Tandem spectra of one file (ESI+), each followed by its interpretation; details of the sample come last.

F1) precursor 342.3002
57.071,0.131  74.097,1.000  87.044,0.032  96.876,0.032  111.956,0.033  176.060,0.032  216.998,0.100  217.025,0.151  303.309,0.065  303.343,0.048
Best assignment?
Ion formula C20H40NO3+; adduct and structure open. (p = 0.97). Observed at 595 s.
Peak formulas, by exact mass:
- 57.071 C4H9+
- 74.097 C4H12N+
Chance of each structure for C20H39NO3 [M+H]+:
- 16-(butylamino)-16-oxohexadecanoic acid, CCCCNC(=O)CCCCCCCCCCCCCCC(=O)O, p=0.06
- CC(C)CNC(=O)CCCCCCCCCCCCCCC(=O)O (in silico), p=0.05
- something else, p=0.89

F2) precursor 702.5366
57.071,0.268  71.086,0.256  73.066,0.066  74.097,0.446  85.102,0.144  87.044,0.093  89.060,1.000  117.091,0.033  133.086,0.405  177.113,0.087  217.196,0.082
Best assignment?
Ion formula C35H76NO12+; adduct and structure open. Class: Organooxygen compounds. (p = 0.98). Observed at 633 s.
Peak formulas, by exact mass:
- 57.071 C4H9+
- 71.086 C5H11+
- 73.066 C4H9O+
- 85.102 C6H13+
- 87.044 C4H7O2+
- 89.060 C4H9O2+
- 133.086 C6H13O3+
- 177.113 C8H17O4+
- 217.196 C16H25+

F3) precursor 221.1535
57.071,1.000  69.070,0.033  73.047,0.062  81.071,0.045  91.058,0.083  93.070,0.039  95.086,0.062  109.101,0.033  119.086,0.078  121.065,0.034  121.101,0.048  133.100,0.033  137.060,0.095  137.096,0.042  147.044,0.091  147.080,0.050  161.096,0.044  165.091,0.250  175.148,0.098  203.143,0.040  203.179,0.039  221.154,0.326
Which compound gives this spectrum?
Ion formula C14H21O2+; adduct and structure open. (p = 1.00). Observed at 589 s.
Peak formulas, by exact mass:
- 57.071 C4H9+
- 81.071 C6H9+
- 95.086 C7H11+
- 119.086 C9H11+
- 121.101 C9H13+
- 137.060 C8H9O2+ (loss of C6H12)
- 137.096 C9H13O+ (loss of C5H8O)
- 147.080 C10H11O+ (loss of C4H10O)
- 161.096 C11H13O+ (loss of C3H8O)
- 165.091 C10H13O2+ (loss of C4H8)
- 175.148 C13H19+ (loss of CH2O2)
- 221.154 precursor

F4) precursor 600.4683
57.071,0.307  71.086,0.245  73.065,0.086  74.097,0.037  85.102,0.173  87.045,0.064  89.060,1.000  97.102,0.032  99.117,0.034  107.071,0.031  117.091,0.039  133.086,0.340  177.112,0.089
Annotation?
Level 2: Polidocanol | C30H62O10 | [M+NH4]+ | CCCCCCCCCCCCOCCOCCOCCOCCOCCOCCOCCOCCOCCO Chain isomers are possible. Belongs to Organooxygen compounds. Observed at 626 s.
Peak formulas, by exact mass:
- 57.071 C4H9+
- 71.086 C5H11+
- 73.065 C4H9O+
- 85.102 C6H13+
- 87.045 C4H7O2+
- 89.060 C4H9O2+
- 97.102 C7H13+
- 99.117 C7H15+
- 107.071 C4H11O3+
- 117.091 C6H13O2+
- 133.086 C6H13O3+
- 177.112 C8H17O4+

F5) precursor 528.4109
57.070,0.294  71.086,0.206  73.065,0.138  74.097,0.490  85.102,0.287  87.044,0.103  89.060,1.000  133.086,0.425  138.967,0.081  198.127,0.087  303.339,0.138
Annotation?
Ion formula C26H58NO9+; adduct and structure open. Class: Organooxygen compounds. (p = 0.96). Observed at 594 s.
Peak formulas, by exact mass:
- 57.070 C4H9+
- 71.086 C5H11+
- 73.065 C4H9O+
- 85.102 C6H13+
- 87.044 C4H7O2+
- 89.060 C4H9O2+
- 133.086 C6H13O3+

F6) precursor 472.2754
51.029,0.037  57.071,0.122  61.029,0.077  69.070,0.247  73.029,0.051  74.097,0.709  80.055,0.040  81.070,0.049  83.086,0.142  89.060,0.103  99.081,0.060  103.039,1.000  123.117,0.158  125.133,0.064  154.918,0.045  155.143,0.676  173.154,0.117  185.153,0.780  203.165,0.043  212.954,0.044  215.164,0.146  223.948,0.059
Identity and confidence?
Ion formula C20H42NO11+; adduct and structure open. (p = 0.95). Observed at 607 s.
Peak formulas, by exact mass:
- 57.071 C4H9+
- 61.029 C2H5O2+
- 69.070 C5H9+
- 73.029 C3H5O2+
- 81.070 C6H9+
- 83.086 C6H11+
- 89.060 C4H9O2+
- 99.081 C6H11O+
- 103.039 C4H7O3+
- 123.117 C9H15+
- 125.133 C9H17+
- 155.143 C10H19O+
- 173.154 C10H21O2+
- 185.153 C11H21O2+
- 203.165 C11H23O3+
- 215.164 C12H23O3+

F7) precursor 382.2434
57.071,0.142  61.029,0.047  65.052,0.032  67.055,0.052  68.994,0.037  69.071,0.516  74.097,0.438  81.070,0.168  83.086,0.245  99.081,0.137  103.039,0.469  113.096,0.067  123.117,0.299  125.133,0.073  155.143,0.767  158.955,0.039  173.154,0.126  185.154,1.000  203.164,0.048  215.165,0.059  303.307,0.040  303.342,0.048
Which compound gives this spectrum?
Ion formula C17H36NO8+; adduct and structure open. (p = 0.98). Observed at 604 s.
Peak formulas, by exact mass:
- 57.071 C4H9+
- 61.029 C2H5O2+
- 67.055 C5H7+
- 69.071 C5H9+
- 81.070 C6H9+
- 83.086 C6H11+
- 99.081 C6H11O+
- 103.039 C4H7O3+
- 113.096 C7H13O+
- 123.117 C9H15+
- 125.133 C9H17+
- 155.143 C10H19O+
- 173.154 C10H21O2+
- 185.154 C11H21O2+
- 203.164 C11H23O3+
- 215.165 C12H23O3+

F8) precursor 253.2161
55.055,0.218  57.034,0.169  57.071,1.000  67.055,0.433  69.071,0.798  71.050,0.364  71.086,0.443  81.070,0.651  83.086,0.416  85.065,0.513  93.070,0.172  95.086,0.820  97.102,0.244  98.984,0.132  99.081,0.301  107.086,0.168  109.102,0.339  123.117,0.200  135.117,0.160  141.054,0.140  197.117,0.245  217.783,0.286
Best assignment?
Ion formula C16H29O2+; adduct and structure open. Class: Fatty Acyls. (p = 1.00). Observed at 600 s.
Peak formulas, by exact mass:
- 55.055 C4H7+
- 57.034 C3H5O+
- 57.071 C4H9+
- 67.055 C5H7+
- 69.071 C5H9+
- 71.050 C4H7O+
- 71.086 C5H11+
- 81.070 C6H9+
- 83.086 C6H11+
- 85.065 C5H9O+
- 93.070 C7H9+
- 95.086 C7H11+
- 97.102 C7H13+
- 99.081 C6H11O+
- 107.086 C8H11+
- 109.102 C8H13+
- 123.117 C9H15+
- 135.117 C10H15+

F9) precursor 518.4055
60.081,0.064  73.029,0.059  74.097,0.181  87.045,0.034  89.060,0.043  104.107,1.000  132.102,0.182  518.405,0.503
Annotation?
Ion formula C28H56NO7+; adduct and structure open. (p = 0.98). Observed at 601 s.
Peak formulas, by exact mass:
- 60.081 C3H10N+
- 73.029 C3H5O2+
- 74.097 C4H12N+
- 104.107 C5H14NO+
- 132.102 C6H14NO2+
- 518.405 precursor

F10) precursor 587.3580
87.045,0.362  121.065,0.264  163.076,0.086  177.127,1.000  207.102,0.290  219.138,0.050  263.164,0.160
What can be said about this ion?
Level 2: C34H50O8 | [M+H]+ | Cc1cc(CCC(=O)OCCOCCOCCOC(=O)CCc2cc(C)c(O)c(C(C)(C)C)c2)cc(C(C)(C)C)c1O. Observed at 624 s.
Peak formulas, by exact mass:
- 87.045 C4H7O2+
- 121.065 C8H9O+
- 163.076 C10H11O2+
- 177.127 C12H17O+ (piece *Cc1cc(C)c(O)c(C(C)(C)C)c1)
- 207.102 C12H15O3+

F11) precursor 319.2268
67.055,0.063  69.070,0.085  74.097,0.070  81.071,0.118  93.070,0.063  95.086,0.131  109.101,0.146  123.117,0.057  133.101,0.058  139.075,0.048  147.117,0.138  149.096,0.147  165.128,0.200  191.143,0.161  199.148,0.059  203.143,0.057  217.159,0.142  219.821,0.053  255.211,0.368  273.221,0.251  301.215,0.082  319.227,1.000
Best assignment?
Likely formula C20H30O3 ([M+H]+, ion C20H31O3+). Class: Prenol lipids. (p = 0.92). Observed at 601 s.
Peak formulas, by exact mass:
- 67.055 C5H7+
- 69.070 C5H9+
- 81.071 C6H9+
- 93.070 C7H9+
- 95.086 C7H11+
- 109.101 C8H13+
- 123.117 C9H15+
- 133.101 C10H13+
- 139.075 C8H11O2+
- 147.117 C11H15+
- 149.096 C10H13O+
- 165.128 C11H17O+
- 191.143 C13H19O+
- 203.143 C14H19O+
- 217.159 C15H21O+
- 255.211 C19H27+ (loss of CH2O2 + H2O)
- 319.227 precursor

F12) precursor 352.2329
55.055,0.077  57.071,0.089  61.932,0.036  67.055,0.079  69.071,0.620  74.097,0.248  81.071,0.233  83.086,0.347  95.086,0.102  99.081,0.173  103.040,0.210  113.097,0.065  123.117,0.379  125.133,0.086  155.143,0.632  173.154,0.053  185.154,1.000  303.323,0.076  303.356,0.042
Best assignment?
Ion formula C16H34NO7+; adduct and structure open. Class: Carboxylic acids and derivatives. (p = 0.99). Observed at 602 s.
Peak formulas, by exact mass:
- 55.055 C4H7+
- 57.071 C4H9+
- 67.055 C5H7+
- 69.071 C5H9+
- 81.071 C6H9+
- 83.086 C6H11+
- 95.086 C7H11+
- 99.081 C6H11O+
- 103.040 C4H7O3+
- 113.097 C7H13O+
- 123.117 C9H15+
- 125.133 C9H17+
- 155.143 C10H19O+
- 173.154 C10H21O2+
- 185.154 C11H21O2+

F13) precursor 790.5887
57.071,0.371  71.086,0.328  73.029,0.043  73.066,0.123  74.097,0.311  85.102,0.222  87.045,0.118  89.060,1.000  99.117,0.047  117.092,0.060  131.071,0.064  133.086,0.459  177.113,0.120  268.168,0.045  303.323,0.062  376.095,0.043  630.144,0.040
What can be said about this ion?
Ion formula C39H84NO14+; adduct and structure open. Class: Organooxygen compounds. (p = 0.91). Observed at 626 s.
Peak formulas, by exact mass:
- 57.071 C4H9+
- 71.086 C5H11+
- 73.029 C3H5O2+
- 73.066 C4H9O+
- 85.102 C6H13+
- 87.045 C4H7O2+
- 89.060 C4H9O2+
- 99.117 C7H15+
- 117.092 C6H13O2+
- 131.071 C6H11O3+
- 133.086 C6H13O3+
- 177.113 C8H17O4+

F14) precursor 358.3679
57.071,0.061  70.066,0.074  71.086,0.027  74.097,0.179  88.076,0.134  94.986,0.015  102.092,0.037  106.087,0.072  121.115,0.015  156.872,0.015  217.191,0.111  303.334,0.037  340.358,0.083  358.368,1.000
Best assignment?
Ion formula C22H48NO2+; adduct and structure open. (p = 1.00). Observed at 592 s.
Peak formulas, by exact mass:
- 57.071 C4H9+
- 71.086 C5H11+
- 340.358 C22H46NO+ (loss of H2O)
- 358.368 precursor

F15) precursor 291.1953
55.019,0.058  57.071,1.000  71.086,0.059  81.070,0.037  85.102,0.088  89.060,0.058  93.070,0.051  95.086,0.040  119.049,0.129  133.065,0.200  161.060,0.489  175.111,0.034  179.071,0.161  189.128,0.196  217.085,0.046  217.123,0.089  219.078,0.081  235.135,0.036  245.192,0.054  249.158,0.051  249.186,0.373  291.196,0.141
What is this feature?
Ion formula C18H27O3+; adduct and structure open. (p = 0.99). Observed at 585 s.
Peak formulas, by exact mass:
- 55.019 C3H3O+
- 57.071 C4H9+
- 71.086 C5H11+
- 85.102 C6H13+
- 93.070 C7H9+
- 95.086 C7H11+
- 119.049 C8H7O+
- 133.065 C9H9O+
- 161.060 C10H9O2+
- 179.071 C10H11O3+
- 189.128 C13H17O+
- 217.123 C14H17O2+ (loss of C4H10O)
- 249.186 C16H25O2+ (loss of C2H2O)
- 291.196 precursor

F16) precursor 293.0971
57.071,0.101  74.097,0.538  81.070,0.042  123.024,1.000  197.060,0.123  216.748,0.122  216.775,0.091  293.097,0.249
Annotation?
No annotation. Observed at 616 s.

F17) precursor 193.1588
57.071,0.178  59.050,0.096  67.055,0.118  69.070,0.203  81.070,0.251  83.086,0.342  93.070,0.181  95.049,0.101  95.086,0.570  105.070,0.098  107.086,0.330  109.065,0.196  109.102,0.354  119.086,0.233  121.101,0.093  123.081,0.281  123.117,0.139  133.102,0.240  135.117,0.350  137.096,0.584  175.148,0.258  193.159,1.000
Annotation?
Likely formula C13H20O ([M+H]+, ion C13H21O+). (p = 0.80). Observed at 592 s.
Peak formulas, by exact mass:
- 57.071 C4H9+
- 59.050 C3H7O+
- 67.055 C5H7+
- 69.070 C5H9+
- 81.070 C6H9+
- 83.086 C6H11+
- 93.070 C7H9+
- 95.049 C6H7O+ (loss of C7H14)
- 95.086 C7H11+ (loss of C6H10O)
- 105.070 C8H9+ (loss of C5H12O)
- 107.086 C8H11+ (loss of C5H10O)
- 109.065 C7H9O+ (loss of C6H12)
- 109.102 C8H13+ (loss of C5H8O)
- 119.086 C9H11+ (loss of C4H10O)
- 121.101 C9H13+ (loss of C4H8O)
- 123.081 C8H11O+ (loss of C5H10)
- 123.117 C9H15+ (loss of C4H6O)
- 133.102 C10H13+ (loss of C3H8O)
- 135.117 C10H15+ (loss of C3H6O)
- 137.096 C9H13O+ (loss of C4H8)
- 175.148 C13H19+ (loss of H2O)
- 193.159 precursor
Chance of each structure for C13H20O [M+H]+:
- beta-ionone, CC(=O)C=CC1=C(C)CCCC1(C)C, p=0.29
- 2-methyl-3-(2,6,6-trimethylcyclohex-2-en-1-yl)prop-2-enal, CC(C=O)=CC1C(C)=CCCC1(C)C, p=0.04
- 3a,6-dimethyl-6a-propan-2-yl-3,4-dihydro-1H-pentalen-2-one, CC1=CCC2(C)CC(=O)CC12C(C)C, p=0.04
- CC(C)=C1CCC2(C)CC(=O)CC12C, p=0.03
- something else, p=0.60

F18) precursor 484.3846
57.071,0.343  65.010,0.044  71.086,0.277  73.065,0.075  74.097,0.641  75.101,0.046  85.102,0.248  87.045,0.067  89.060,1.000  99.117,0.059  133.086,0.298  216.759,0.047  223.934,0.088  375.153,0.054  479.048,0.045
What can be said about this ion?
Ion formula C24H54NO8+; adduct and structure open. Class: Organooxygen compounds. (p = 0.92). Observed at 594 s.
Peak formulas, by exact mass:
- 57.071 C4H9+
- 71.086 C5H11+
- 73.065 C4H9O+
- 85.102 C6H13+
- 87.045 C4H7O2+
- 89.060 C4H9O2+
- 99.117 C7H15+
- 133.086 C6H13O3+

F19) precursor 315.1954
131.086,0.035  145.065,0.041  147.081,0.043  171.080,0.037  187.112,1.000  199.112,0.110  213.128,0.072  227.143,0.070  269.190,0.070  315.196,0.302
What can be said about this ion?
[M+H]+ of 1,4a-dimethyl-9-oxo-7-propan-2-yl-3,4,10,10a-tetrahydro-2H-phenanthrene-1-carboxylic acid (C20H26O3); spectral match. CC(C)c1ccc2c(c1)C(=O)CC1C(C)(C(=O)O)CCCC21C. (Lipids and lipid-like molecules / Prenol lipids). Observed at 586 s.
Peak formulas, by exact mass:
- 131.086 C10H11+
- 145.065 C10H9O+
- 147.081 C10H11O+
- 171.080 C12H11O+
- 187.112 C13H15O+
- 199.112 C14H15O+
- 213.128 C15H17O+
- 227.143 C16H19O+ (loss of C4H8O2)
- 269.190 C19H25O+ (loss of CH2O2)
- 315.196 precursor

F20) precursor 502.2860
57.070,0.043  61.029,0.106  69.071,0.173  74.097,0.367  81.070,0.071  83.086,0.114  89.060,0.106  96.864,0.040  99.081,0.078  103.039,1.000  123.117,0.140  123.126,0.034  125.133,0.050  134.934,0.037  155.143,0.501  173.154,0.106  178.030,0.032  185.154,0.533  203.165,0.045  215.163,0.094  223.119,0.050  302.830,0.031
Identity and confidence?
Ion formula C21H44NO12+; adduct and structure open. (p = 0.93). Observed at 608 s.
Peak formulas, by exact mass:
- 57.070 C4H9+
- 61.029 C2H5O2+
- 69.071 C5H9+
- 81.070 C6H9+
- 83.086 C6H11+
- 89.060 C4H9O2+
- 99.081 C6H11O+
- 103.039 C4H7O3+
- 123.117 C9H15+
- 125.133 C9H17+
- 155.143 C10H19O+
- 173.154 C10H21O2+
- 185.154 C11H21O2+
- 203.165 C11H23O3+
- 223.119 C9H19O6+

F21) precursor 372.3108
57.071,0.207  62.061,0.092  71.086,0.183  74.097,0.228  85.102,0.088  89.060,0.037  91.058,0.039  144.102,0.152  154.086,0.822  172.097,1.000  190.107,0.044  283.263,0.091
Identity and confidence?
Ion formula C21H42NO4+; adduct and structure open. (p = 0.99). Observed at 612 s.
Peak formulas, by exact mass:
- 57.071 C4H9+
- 62.061 C2H8NO+
- 71.086 C5H11+
- 74.097 C4H12N+
- 85.102 C6H13+
- 144.102 C7H14NO2+
- 154.086 C8H12NO2+
- 172.097 C8H14NO3+
- 190.107 C8H16NO4+

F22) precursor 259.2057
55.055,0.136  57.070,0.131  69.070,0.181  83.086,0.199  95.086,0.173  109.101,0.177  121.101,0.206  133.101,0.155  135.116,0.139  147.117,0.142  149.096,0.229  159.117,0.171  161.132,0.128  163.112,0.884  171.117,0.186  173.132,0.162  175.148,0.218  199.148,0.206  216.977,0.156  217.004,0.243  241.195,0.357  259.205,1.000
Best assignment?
Ion formula C18H27O+; adduct and structure open. (p = 1.00). Observed at 617 s.
Peak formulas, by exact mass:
- 55.055 C4H7+
- 57.070 C4H9+
- 69.070 C5H9+
- 83.086 C6H11+
- 95.086 C7H11+
- 109.101 C8H13+
- 121.101 C9H13+
- 133.101 C10H13+
- 135.116 C10H15+
- 147.117 C11H15+
- 149.096 C10H13O+
- 159.117 C12H15+
- 161.132 C12H17+ (loss of C6H10O)
- 163.112 C11H15O+ (loss of C7H12)
- 171.117 C13H15+ (loss of C5H12O)
- 173.132 C13H17+ (loss of C5H10O)
- 175.148 C13H19+ (loss of C5H8O)
- 199.148 C15H19+ (loss of C3H8O)
- 241.195 C18H25+ (loss of H2O)
- 259.205 precursor

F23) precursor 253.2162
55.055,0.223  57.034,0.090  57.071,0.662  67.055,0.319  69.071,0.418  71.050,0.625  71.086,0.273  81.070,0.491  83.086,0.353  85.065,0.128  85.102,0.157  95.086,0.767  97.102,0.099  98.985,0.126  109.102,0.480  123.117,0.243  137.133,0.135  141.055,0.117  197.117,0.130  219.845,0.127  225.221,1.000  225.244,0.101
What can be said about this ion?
Ion formula C16H29O2+; adduct and structure open. Class: Fatty Acyls. (p = 1.00). Observed at 621 s.
Peak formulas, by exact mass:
- 55.055 C4H7+
- 57.034 C3H5O+
- 57.071 C4H9+
- 67.055 C5H7+
- 69.071 C5H9+
- 71.050 C4H7O+
- 71.086 C5H11+
- 81.070 C6H9+
- 83.086 C6H11+
- 85.065 C5H9O+
- 85.102 C6H13+
- 95.086 C7H11+
- 97.102 C7H13+
- 109.102 C8H13+
- 123.117 C9H15+
- 137.133 C10H17+
- 225.221 C15H29O+ (loss of CO)

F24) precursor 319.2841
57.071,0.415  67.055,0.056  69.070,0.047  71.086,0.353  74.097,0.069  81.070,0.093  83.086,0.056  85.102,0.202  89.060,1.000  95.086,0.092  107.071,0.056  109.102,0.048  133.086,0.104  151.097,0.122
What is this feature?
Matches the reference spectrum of Triethylene Glycol Monododecyl Ether. Formula C18H38O4, ion [M+H]+, structure CCCCCCCCCCCCOCCOCCOCCO. Chain isomers are possible. Observed at 633 s.
Peak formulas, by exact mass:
- 57.071 C4H9+
- 71.086 C5H11+
- 85.102 C6H13+
- 107.071 C4H11O3+
- 151.097 C6H15O4+

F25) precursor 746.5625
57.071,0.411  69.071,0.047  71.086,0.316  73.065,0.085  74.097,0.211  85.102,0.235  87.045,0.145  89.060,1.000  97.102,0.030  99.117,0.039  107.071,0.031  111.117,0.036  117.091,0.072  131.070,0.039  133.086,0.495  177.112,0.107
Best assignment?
Ion formula C37H80NO13+; adduct and structure open. Class: Organooxygen compounds. (p = 0.99). Observed at 627 s.
Peak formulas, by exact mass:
- 57.071 C4H9+
- 69.071 C5H9+
- 71.086 C5H11+
- 73.065 C4H9O+
- 85.102 C6H13+
- 87.045 C4H7O2+
- 89.060 C4H9O2+
- 117.091 C6H13O2+
- 133.086 C6H13O3+

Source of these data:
Instrument: Q Exactive HF
Run type: blank
Project: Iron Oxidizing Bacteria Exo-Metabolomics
